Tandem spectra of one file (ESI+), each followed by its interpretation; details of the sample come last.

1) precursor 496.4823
113.096, 4 (C7H13O+)
170.154, 100 (C10H20NO+)
171.157, 5
184.169, 5 (C11H22NO+)
310.310, 8 (C20H40NO+)
496.482, 83 (precursor)
Ion C30H62N3O2+, likely [M+H]+ of C30H61N3O2; structure open. Class: Fatty Acyls. Observed at 7.5 min.
Structure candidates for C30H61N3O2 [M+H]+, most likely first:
  CCCCCCCCCCCCCCCC(=O)NCCCCNCCCNC(=O)CCCCCC (in silico) 11%
  other 89%

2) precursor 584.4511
62.060, 4 (C2H8NO+)
81.070, 12 (C6H9+)
84.081, 7 (C5H10N+)
101.023, 3
102.091, 29 (C5H12NO+)
123.117, 29 (C9H15+)
145.049, 12 (C6H9O4+)
200.164, 6 (C11H22NO2+)
283.262, 46 (C18H35O2+)
284.266, 4
340.320, 100 (C21H42NO2+)
341.323, 12
366.336, 4 (C23H44NO2+)
584.450, 42 (precursor)
Ion C33H62NO7+, likely [M+H]+ of C33H61NO7; structure open. Class: Fatty Acyls. Observed at 7.5 min.
Structure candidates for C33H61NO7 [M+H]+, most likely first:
  CCCCCCCCCCCCCCCC(=O)OCCN1C(C)(C)CC(OC(=O)CCC(=O)OCCO)CC1(C)C (in silico) 19%
  other 81%

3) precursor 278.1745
67.054, 68 (C5H7+)
69.070, 11 (C5H9+)
79.054, 6 (C6H7+)
81.070, 98 (C6H9+)
83.085, 8 (C6H11+)
93.070, 12 (C7H9+)
95.085, 100 (C7H11+)
97.101, 5 (C7H13+)
107.085, 11 (C8H11+)
109.101, 38 (C8H13+)
121.101, 11
123.116, 24 (C9H15+)
131.085, 6 (C10H11+)
135.117, 11 (C10H15+)
137.132, 21 (C10H17+)
140.034, 6 (C6H6NO3+)
149.132, 9 (C11H17+)
151.148, 8 (C11H19+)
159.116, 5 (C12H15+)
173.132, 12 (C13H17+)
209.153, 7 (C13H21O2+ (C3H3NO lost))
278.174, 38 (precursor)
Composition C16H24NO3+; not identified further. Observed at 7.5 min.

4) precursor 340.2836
55.054, 6 (C4H7+)
57.070, 6 (C4H9+)
60.045, 28 (C2H6NO+)
67.054, 7 (C5H7+)
69.070, 14 (C5H9+)
81.070, 12 (C6H9+)
83.085, 15 (C6H11+)
95.085, 13 (C7H11+)
97.101, 13 (C7H13+)
109.101, 8 (C8H13+)
111.117, 5 (C8H15+)
121.101, 5
133.101, 4 (C10H13+)
135.117, 4 (C10H15+)
142.159, 9 (C9H20N+)
172.133, 4 (C9H18NO2+)
245.226, 4 (C18H29+ (C2H9NO3 lost))
263.236, 8 (C18H31O+ (C2H7NO2 lost))
280.263, 13 (C18H34NO+ (C2H4O2 lost))
298.273, 28 (C18H36NO2+ (C2H2O lost))
322.273, 5 (C20H36NO2+ (H2O lost))
340.284, 100 (precursor)
Ion C20H38NO3+, likely [M+H]+ of C20H37NO3; structure open. Observed at 7.5 min.

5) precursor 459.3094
57.070, 19 (C4H9+)
67.054, 4
69.070, 100 (C5H9+)
81.070, 11 (C6H9+)
83.085, 30 (C6H11+)
95.085, 4
109.065, 5 (C7H9O+)
125.132, 36 (C9H17+)
127.075, 28 (C7H11O2+)
163.111, 4
191.106, 9 (C12H15O2+)
245.153, 10 (C16H21O2+)
315.231, 79 (C21H31O2+)
316.234, 10
333.241, 5 (C21H33O3+)
Composition C28H43O5+; not identified further. Class: Prenol lipids. Observed at 7.6 min.

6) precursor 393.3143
57.070, 29 (C4H9+)
69.070, 100 (C5H9+)
71.085, 18 (C5H11+)
81.070, 16 (C6H9+)
83.085, 36 (C6H11+)
89.059, 20
95.085, 21 (C7H11+)
109.101, 26 (C8H13+)
149.023, 20
155.010, 21
157.101, 19 (C12H13+)
195.122, 20
249.163, 42 (C19H21+)
250.169, 15
251.179, 26 (C19H23+)
262.177, 15
267.174, 18 (C19H23O+)
291.210, 15 (C22H27+)
319.193, 18
337.204, 17
375.303, 71 (C28H39+ (H2O lost))
393.314, 77 (precursor)
Composition C28H41O+; not identified further. Observed at 7.6 min.

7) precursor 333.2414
57.070, 30 (C4H9+)
69.070, 100 (C5H9+)
71.085, 17 (C5H11+)
81.070, 22 (C6H9+)
83.085, 34 (C6H11+)
89.059, 35
93.070, 20 (C7H9+)
95.085, 18 (C7H11+)
107.085, 20 (C8H11+)
121.101, 15
125.132, 25 (C9H17+)
147.080, 21 (C10H11O+)
149.096, 78 (C10H13O+)
149.132, 50 (C11H17+)
151.096, 17
163.148, 20 (C12H19+)
188.055, 15
191.106, 24 (C12H15O2+)
270.041, 28
288.052, 33
293.058, 44
315.231, 57 (C21H31O2+ (H2O lost))
Composition C21H33O3+; not identified further. Class: Prenol lipids. Observed at 7.6 min.

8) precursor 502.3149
57.070, 4
69.033, 3
69.070, 3
81.070, 4
85.028, 3
85.065, 11 (C5H9O+)
91.054, 6 (C7H7+)
109.065, 4 (C7H9O+)
111.080, 9
127.075, 6
133.101, 100 (C10H13+)
134.104, 6
147.080, 3 (C10H11O+)
149.096, 28 (C10H13O+)
153.091, 10 (C9H13O2+)
171.101, 20 (C9H15O3+)
189.112, 17 (C9H17O4+)
Level 3: C29H40O6 | [M+NH4]+ | CCCc1ccc(C2OC(C(O)CO)C3OC(c4ccc(CCC)cc4)OC(CCC)C3O2)cc1 or isomer. Compound class: Benzenoids > Benzene and substituted derivatives. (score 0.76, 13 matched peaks). Observed at 7.6 min.

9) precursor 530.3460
57.070, 4 (C4H9+)
85.065, 11 (C5H9O+)
91.054, 5 (C7H7+)
111.080, 7 (C7H11O+)
127.075, 6 (C7H11O2+)
133.101, 100 (C10H13+)
134.104, 6
147.080, 3
149.096, 24 (C10H13O+)
153.091, 9 (C9H13O2+)
171.101, 21 (C9H15O3+)
189.112, 19 (C9H17O4+)
337.200, 3
485.288, 3
Composition C31H48NO6+; not identified further. Class: Benzene and substituted derivatives. Observed at 7.6 min.

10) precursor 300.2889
57.070, 7 (C4H9+)
62.060, 100 (C2H8NO+)
71.085, 6 (C5H11+)
81.070, 5 (C6H9+)
83.085, 3 (C6H11+)
85.101, 4 (C6H13+)
95.085, 7 (C7H11+)
109.101, 4 (C8H13+)
223.096, 5
259.059, 5
282.278, 4 (C18H36NO+ (H2O lost))
283.262, 13 (C18H35O2+ (NH3 lost))
300.289, 20 (precursor)
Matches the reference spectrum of Palmitoylethanolamide. Formula C18H37NO2, ion [M+H]+, structure CCCCCCCCCCCCCCCC(=O)NCCO. Branching and double-bond position are not determined by this spectrum. Compound class: Carboximidic acids and derivatives. Observed at 7.7 min.

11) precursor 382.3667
55.054, 18 (C4H7+)
62.060, 100 (C2H8NO+)
81.070, 9 (C6H9+)
83.085, 18 (C6H11+)
95.085, 7 (C7H11+)
98.023, 6
126.127, 4 (C8H16N+)
178.086, 5
199.148, 5
239.179, 9
270.148, 6
281.189, 4
283.262, 87 (C18H35O2+ (C6H13N lost))
284.266, 10
296.164, 6
300.289, 62 (C18H38NO2+ (C6H10 lost))
301.292, 7
302.174, 7
314.174, 11
338.211, 10
340.190, 5
382.367, 68 (precursor)
Fragments are those of a N-acylethanolamine. Mass fits NAE 22:1, C24H47NO2, as [M+H]+. Double-bond position and branching are not determined. Observed at 7.7 min.

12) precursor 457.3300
69.070, 86 (C5H9+)
81.070, 99 (C6H9+)
83.085, 40 (C6H11+)
93.070, 41 (C7H9+)
95.085, 100 (C7H11+)
107.085, 67 (C8H11+)
109.101, 94 (C8H13+)
119.085, 28 (C9H11+)
121.101, 64
123.117, 56 (C9H15+)
135.117, 68 (C10H15+)
137.132, 30 (C10H17+)
139.075, 44 (C8H11O2+)
147.116, 29 (C11H15+)
149.132, 89 (C11H17+)
163.148, 43 (C12H19+)
165.091, 52 (C10H13O2+)
167.070, 37 (C9H11O3+)
177.091, 54 (C11H13O2+)
177.163, 35 (C13H21+)
205.122, 31 (C13H17O2+)
439.320, 35 (C29H43O3+ (H2O lost))
Ion C29H45O4+, likely [M+H]+ of C29H44O4; structure open. Class: Prenol lipids. Observed at 7.7 min.

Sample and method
Source: Alternaria
Instrument: Q Exactive
Preparation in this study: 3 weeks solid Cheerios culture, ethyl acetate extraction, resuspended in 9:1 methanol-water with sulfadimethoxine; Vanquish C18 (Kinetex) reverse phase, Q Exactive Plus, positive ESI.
Time: 3 weeks
Material: fungal culture extract
Extract: ethyl acetate
Method: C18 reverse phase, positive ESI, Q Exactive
Dataset: Chemical and Genetic Fungal Diversity
